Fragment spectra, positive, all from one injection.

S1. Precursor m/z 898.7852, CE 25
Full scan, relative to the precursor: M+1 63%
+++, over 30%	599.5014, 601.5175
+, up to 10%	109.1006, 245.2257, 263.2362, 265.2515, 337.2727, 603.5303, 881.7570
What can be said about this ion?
Level 3: TG 54:5 | C57H100O6 | [M+NH4]+. RT 27.0 min.
Peaks:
  m/z 263.2362 C18H31O+
  m/z 599.5014 C39H67O4+
  m/z 601.5175 C39H69O4+
  m/z 881.7570 C57H101O6+ (loss of NH3)

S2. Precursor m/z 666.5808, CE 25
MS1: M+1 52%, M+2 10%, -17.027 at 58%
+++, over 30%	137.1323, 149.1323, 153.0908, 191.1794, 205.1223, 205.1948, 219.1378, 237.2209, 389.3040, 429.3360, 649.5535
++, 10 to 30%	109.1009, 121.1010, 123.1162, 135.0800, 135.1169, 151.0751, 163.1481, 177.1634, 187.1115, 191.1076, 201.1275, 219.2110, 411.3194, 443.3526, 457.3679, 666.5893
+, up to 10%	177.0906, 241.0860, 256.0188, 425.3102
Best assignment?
Likely formula C44H72O3 ([M+NH4]+, ion C44H76NO3+). Estimated probability 0.93. RT 25.4 min.
Peaks:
  m/z 109.1009 C8H13+
  m/z 121.1010 C9H13+
  m/z 123.1162 C9H15+
  m/z 135.0800 C9H11O+
  m/z 135.1169 C10H15+
  m/z 137.1323 C10H17+
  m/z 149.1323 C11H17+
  m/z 151.0751 C9H11O2+
  m/z 153.0908 C9H13O2+
  m/z 163.1481 C12H19+
  m/z 177.0906 C11H13O2+
  m/z 177.1634 C13H21+
  m/z 187.1115 C13H15O+
  m/z 191.1794 C14H23+
  m/z 205.1948 C15H25+
  m/z 219.1378 C14H19O2+
  m/z 237.2209 C16H29O+
  m/z 389.3040 C25H41O3+
  m/z 649.5535 C44H73O3+ (loss of NH3)
Structure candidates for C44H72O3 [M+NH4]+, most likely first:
  CCCCCCCCCCCCCCCC(=O)Oc1cc2c(c(C)c1C)OC(C)(CCC=C(C)CCC=C(C)CCC=C(C)C)CC2 (in silico) (9%)
  CCCCCCCCCCCCCCC(=O)Oc1c(C)c(C)c2c(c1C)CCC(C)(CCC=C(C)CCC=C(C)CCC=C(C)C)O2 (in silico) (4%)
  CCCCCCCCCCCCCCCC(=O)Oc1cc(C)c2c(c1C)CCC(C)(CCC=C(C)CCC=C(C)CCC=C(C)C)O2 (in silico) (3%)
  other (84%)

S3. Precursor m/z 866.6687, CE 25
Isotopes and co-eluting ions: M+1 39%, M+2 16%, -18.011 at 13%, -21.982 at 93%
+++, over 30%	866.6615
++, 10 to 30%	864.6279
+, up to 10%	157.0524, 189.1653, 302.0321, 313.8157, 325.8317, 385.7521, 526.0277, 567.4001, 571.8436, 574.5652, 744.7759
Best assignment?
Unknown. RT 21.4 min.

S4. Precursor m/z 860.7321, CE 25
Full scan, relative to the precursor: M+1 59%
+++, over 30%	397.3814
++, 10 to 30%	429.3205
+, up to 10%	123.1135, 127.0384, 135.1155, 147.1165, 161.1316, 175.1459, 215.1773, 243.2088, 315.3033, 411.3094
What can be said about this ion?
[M+NH4]+ of C53H94O7; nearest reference CCCCCCCCCCCCCCCCCC(=O)OCC1OC(OC2CCC3(C)C(=CCC4C3CCC3(C)C(C(C)CCC(CC)C(C)C)CCC43)C2)C(O)C(O)C1O, or a close isomer. Branching and double-bond position are not determined by this spectrum. RT 24.5 min.
Peaks:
  m/z 135.1155 C10H15+
  m/z 147.1165 C11H15+
  m/z 161.1316 C12H17+
  m/z 243.2088 C18H27+
  m/z 315.3033 C23H39+
  m/z 397.3814 C29H49+
  m/z 411.3094 C24H43O5+
  m/z 429.3205 C27H43NO3+•

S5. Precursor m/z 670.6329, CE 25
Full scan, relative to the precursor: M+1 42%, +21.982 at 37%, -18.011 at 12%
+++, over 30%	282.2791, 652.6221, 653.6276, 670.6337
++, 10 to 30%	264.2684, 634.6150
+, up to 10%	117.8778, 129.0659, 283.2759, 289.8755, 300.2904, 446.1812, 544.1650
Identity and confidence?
Likely formula C41H83NO5 ([M+H]+, ion C41H84NO5+). Estimated probability 0.95. RT 22.1 min.
Peaks:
  m/z 652.6221 C41H82NO4+ (loss of H2O)
  m/z 670.6337 C41H84NO5+ precursor

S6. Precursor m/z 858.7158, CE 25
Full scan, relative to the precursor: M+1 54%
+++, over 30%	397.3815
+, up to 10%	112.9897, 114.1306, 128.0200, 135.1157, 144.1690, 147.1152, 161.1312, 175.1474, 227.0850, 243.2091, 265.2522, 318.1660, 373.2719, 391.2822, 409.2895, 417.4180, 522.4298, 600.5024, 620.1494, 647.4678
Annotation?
[M+NH4]+ of C53H92O7: Sitoindoside II, CCCCCCCCC=CCCCCCCCC(=O)OCC1OC(OC2CCC3(C)C(=CCC4C3CCC3(C)C(C(C)CCC(CC)C(C)C)CCC43)C2)C(O)C(O)C1O, or an isomer much like it. Class: Steroids and steroid derivatives. Estimated probability 0.94. RT 23.7 min.
Peaks:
  m/z 135.1157 C10H15+
  m/z 147.1152 C11H15+
  m/z 161.1312 C12H17+
  m/z 175.1474 C13H19+
  m/z 391.2822 C24H39O4+
  m/z 397.3815 C29H49+
Structure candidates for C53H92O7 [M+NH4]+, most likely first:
  Sitoindoside II, CCCCCCCCC=CCCCCCCCC(=O)OCC1OC(OC2CCC3(C)C(=CCC4C3CCC3(C)C(C(C)CCC(CC)C(C)C)CCC43)C2)C(O)C(O)C1O (45%)
  other (55%)

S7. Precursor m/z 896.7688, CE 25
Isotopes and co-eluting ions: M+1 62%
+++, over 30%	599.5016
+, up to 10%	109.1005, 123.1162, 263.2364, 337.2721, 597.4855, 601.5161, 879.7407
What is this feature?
Level 3: TG 54:6 | C57H98O6 | [M+NH4]+. Only the total of carbons and double bonds is known. RT 26.5 min.
Peaks:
  m/z 263.2364 C18H31O+
  m/z 597.4855 C39H65O4+
  m/z 599.5016 C39H67O4+
  m/z 601.5161 C39H69O4+
  m/z 879.7407 C57H99O6+ (loss of NH3)

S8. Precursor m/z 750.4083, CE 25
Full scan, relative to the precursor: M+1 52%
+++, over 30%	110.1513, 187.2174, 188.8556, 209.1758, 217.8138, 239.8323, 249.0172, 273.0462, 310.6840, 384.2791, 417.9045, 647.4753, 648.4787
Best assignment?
Not annotated. RT 23.5 min.

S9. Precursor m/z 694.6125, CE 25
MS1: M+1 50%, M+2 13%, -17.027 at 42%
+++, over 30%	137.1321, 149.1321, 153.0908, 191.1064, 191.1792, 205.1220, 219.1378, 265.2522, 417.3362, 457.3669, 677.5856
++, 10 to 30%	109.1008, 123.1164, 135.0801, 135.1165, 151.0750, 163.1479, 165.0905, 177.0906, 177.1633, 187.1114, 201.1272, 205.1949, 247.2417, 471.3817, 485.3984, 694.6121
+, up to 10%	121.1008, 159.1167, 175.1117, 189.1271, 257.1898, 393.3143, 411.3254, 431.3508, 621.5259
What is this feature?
Likely formula C46H76O3 ([M+NH4]+, ion C46H80NO3+). Estimated probability 0.91. RT 26.3 min.
Peaks:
  m/z 109.1008 C8H13+
  m/z 121.1008 C9H13+
  m/z 123.1164 C9H15+
  m/z 135.0801 C9H11O+
  m/z 135.1165 C10H15+
  m/z 137.1321 C10H17+
  m/z 149.1321 C11H17+
  m/z 151.0750 C9H11O2+
  m/z 153.0908 C9H13O2+
  m/z 159.1167 C12H15+
  m/z 163.1479 C12H19+
  m/z 165.0905 C10H13O2+
  m/z 175.1117 C12H15O+
  m/z 177.0906 C11H13O2+
  m/z 177.1633 C13H21+
  m/z 187.1114 C13H15O+
  m/z 189.1271 C13H17O+
  m/z 191.1064 C12H15O2+
  m/z 191.1792 C14H23+
  m/z 201.1272 C14H17O+
  m/z 205.1220 C13H17O2+
  m/z 205.1949 C15H25+
  m/z 219.1378 C14H19O2+
  m/z 247.2417 C18H31+
  m/z 265.2522 C18H33O+
  m/z 393.3143 C28H41O+
  m/z 431.3508 C28H47O3+
  m/z 471.3817 C31H51O3+
  m/z 694.6121 C46H80NO3+ precursor
Structure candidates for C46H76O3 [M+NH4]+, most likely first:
  CCCCCCCCCCCCCCCCCC(=O)Oc1cc2c(c(C)c1C)OC(C)(CCC=C(C)CCC=C(C)CCC=C(C)C)CC2 (in silico) (11%)
  other (89%)

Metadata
Sample origin: Hevea spruceana
Acquired on: Thermo LTQ XL
This injection: method: positive mode, reversed phase C18; material: latex; chromatography: Reversed phase; CERI L-column3 C18 Metal-Free column (100 x 2mm, 2µm); species: H. spruceana; sample source: Latex
Dataset: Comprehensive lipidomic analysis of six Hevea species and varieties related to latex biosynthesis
